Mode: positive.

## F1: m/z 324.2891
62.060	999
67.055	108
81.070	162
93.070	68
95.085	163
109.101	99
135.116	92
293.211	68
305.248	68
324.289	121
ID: Lipid NAE 18:2 (C20H37NO2, [M+H]+); chains and positions are not fixed. Observed at 289 s.
Peak assignments: 324.289 C20H38NO2+ precursor | 135.116 C10H15+ | 109.101 C8H13+ | 95.085 C7H11+ | 93.070 C7H9+ | 81.070 C6H9+ | 67.055 C5H7+ | 62.060 C2H8NO+

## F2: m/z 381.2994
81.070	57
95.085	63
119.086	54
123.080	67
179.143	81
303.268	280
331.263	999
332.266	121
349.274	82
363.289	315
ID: Ion formula C23H41O4+; adduct and structure open. Observed at 289 s.
Peak assignments: 363.289 C23H39O3+ loss of H2O | 349.274 C22H37O3+ loss of CH4O | 331.263 C22H35O2+ loss of CH6O2 | 303.268 C21H35O+ loss of C2H6O3 | 179.143 C12H19O+ | 123.080 C8H11O+ | 119.086 C9H11+ | 95.085 C7H11+ | 81.070 C6H9+

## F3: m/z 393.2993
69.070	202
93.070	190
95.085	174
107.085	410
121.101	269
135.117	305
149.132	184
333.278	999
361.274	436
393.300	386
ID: Ion formula C24H41O4+; adduct and structure open. Observed at 292 s.
Peak assignments: 393.300 C24H41O4+ precursor | 361.274 C23H37O3+ loss of CH4O | 333.278 C22H37O2+ loss of C2H4O2 | 149.132 C11H17+ | 135.117 C10H15+ | 121.101 C9H13+ | 107.085 C8H11+ | 95.085 C7H11+ | 93.070 C7H9+ | 69.070 C5H9+

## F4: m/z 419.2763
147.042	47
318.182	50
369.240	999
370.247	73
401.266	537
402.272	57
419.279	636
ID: Ion C23H40NaO5+, likely [M+Na]+ of C23H40O5; structure open. Observed at 287 s.
Peak assignments: 419.279 C23H40NaO5+ precursor | 401.266 C23H38NaO4+ loss of H2O | 147.042 C7H8NaO2+
Ranked candidates for C23H40O5 [M+Na]+: CCCCCCCCC(C)C(O)=CC(C)CCC=C(C(=O)OC)C(O)C(C)=O, p=25% | CCCCC(C)CC(O)C=CC1C(O)CC(=O)C1CCCCCCC(=O)OC, p=5% | CCCCC(C)(O)CC=CC1CCC(=O)C1CCCCCCC(=O)C(O)OC, p=4% | something else, p=66%

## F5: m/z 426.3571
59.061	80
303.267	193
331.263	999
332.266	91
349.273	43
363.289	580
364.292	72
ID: Ion C25H48NO4+, likely [M+NH4]+ of C25H44O4; structure open. Class: Fatty Acyls. Observed at 288 s.
Peak assignments: 363.289 C23H39O3+ loss of C2H9NO | 349.273 C22H37O3+ loss of C3H11NO | 331.263 C22H35O2+ loss of C3H13NO2

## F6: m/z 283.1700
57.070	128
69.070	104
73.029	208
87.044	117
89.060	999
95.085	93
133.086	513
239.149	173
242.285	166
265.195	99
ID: Ion formula C19H23O2+; adduct and structure open. May be an in-source fragment. Observed at 288 s.
Peak assignments: 95.085 C7H11+ | 87.044 C4H7O2+ | 73.029 C3H5O2+ | 69.070 C5H9+ | 57.070 C4H9+

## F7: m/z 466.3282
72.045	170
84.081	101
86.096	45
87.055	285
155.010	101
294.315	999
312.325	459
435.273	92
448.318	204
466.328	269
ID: Ion C23H49NO6P+, likely [M+H]+ of C23H48NO6P; structure open. Class: Glycerophospholipids. Observed at 291 s.
Peak assignments: 466.328 C23H49NO6P+ precursor | 448.318 C23H47NO5P+ loss of H2O | 312.325 C20H42NO+ | 294.315 C20H40N+ | 155.010 C3H8O5P+ | 86.096 C5H12N+ | 84.081 C5H10N+ | 72.045 C3H6NO+
Ranked candidates for C23H48NO6P [M+H]+: CCCCCCCCC=CCCCCCCCCNCCOP(=O)(O)OCC(O)CO (in silico), p=15% | something else, p=85%

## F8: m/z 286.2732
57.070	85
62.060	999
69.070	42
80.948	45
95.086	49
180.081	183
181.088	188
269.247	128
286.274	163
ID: Lipid: NAE 15:0 (C17H35NO2, [M+H]+). Observed at 287 s.
Peak assignments: 286.274 C17H36NO2+ precursor | 269.247 C17H33O2+ loss of NH3 | 95.086 C7H11+ | 69.070 C5H9+ | 62.060 C2H8NO+ | 57.070 C4H9+

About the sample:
Source given for the study: environmental samples
Acquired on: Q Exactive
Study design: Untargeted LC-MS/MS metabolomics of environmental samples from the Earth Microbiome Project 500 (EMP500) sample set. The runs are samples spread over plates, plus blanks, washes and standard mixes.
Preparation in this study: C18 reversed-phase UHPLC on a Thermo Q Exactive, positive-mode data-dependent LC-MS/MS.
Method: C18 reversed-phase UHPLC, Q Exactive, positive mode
Dataset: EMP 500 Metabolomics
Repository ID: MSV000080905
